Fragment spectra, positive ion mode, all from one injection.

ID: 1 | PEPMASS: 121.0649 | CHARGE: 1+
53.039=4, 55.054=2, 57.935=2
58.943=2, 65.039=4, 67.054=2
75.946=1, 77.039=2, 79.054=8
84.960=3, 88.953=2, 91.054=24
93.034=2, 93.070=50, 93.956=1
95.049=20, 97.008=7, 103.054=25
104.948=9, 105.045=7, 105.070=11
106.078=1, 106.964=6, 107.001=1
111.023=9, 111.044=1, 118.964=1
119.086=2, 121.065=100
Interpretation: Ion formula C8H9O+; adduct and structure open. Observed at 1.5 min.
Peak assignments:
- 121.065 precursor
- 103.054 C8H7+ (H2O lost)
- 95.049 C6H7O+ (C2H2 lost)
- 93.070 C7H9+ (CO lost)
- 91.054 C7H7+ (CH2O lost)
- 79.054 C6H7+ (C2H2O lost)
- 65.039 C5H5+ (C3H4O lost)
- 53.039 C4H5+ (C4H4O lost)

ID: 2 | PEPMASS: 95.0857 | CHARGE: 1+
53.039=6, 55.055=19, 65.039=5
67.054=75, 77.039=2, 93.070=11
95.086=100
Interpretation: Ion formula C7H11+; adduct and structure open. Observed at 1.5 min.
Peak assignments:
- 95.086 precursor
- 67.054 C5H7+ (C2H4 lost)
- 65.039 C5H5+ (C2H6 lost)
- 55.055 C4H7+ (C3H4 lost)
- 53.039 C4H5+ (C3H6 lost)

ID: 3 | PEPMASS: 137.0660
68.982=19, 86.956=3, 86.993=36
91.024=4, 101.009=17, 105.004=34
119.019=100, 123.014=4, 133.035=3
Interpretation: Unassigned. Observed at 1.7 min.

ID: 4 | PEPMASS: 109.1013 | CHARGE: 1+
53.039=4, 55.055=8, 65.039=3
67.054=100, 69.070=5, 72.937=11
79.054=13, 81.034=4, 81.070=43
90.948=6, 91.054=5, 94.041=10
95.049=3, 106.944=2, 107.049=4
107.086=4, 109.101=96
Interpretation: Ion formula C8H13+; adduct and structure open. Observed at 1.5 min.
Peak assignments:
- 109.101 precursor
- 81.070 C6H9+ (C2H4 lost)
- 79.054 C6H7+ (C2H6 lost)
- 69.070 C5H9+ (C3H4 lost)
- 67.054 C5H7+ (C3H6 lost)
- 55.055 C4H7+ (C4H6 lost)

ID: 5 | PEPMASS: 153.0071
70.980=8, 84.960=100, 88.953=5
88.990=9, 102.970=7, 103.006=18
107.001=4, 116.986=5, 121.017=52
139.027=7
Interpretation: Unknown. Observed at 1.8 min.

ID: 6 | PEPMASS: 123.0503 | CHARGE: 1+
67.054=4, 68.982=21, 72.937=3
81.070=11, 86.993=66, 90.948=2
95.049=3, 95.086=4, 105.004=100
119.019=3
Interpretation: Unassigned. Observed at 1.6 min.

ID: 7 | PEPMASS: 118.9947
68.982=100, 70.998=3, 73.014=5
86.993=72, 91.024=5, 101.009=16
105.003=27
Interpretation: Unknown. Observed at 1.7 min.

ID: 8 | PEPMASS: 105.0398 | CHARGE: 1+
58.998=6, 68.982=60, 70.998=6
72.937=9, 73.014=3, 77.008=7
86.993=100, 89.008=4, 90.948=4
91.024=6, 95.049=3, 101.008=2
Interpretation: No annotation. Observed at 1.5 min.

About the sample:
Acquired on: Q Exactive HF
Material: river surface water
Method: LC-HRMS Q Exactive HF, positive mode
Setting: river, Luxembourg monitoring
Extract: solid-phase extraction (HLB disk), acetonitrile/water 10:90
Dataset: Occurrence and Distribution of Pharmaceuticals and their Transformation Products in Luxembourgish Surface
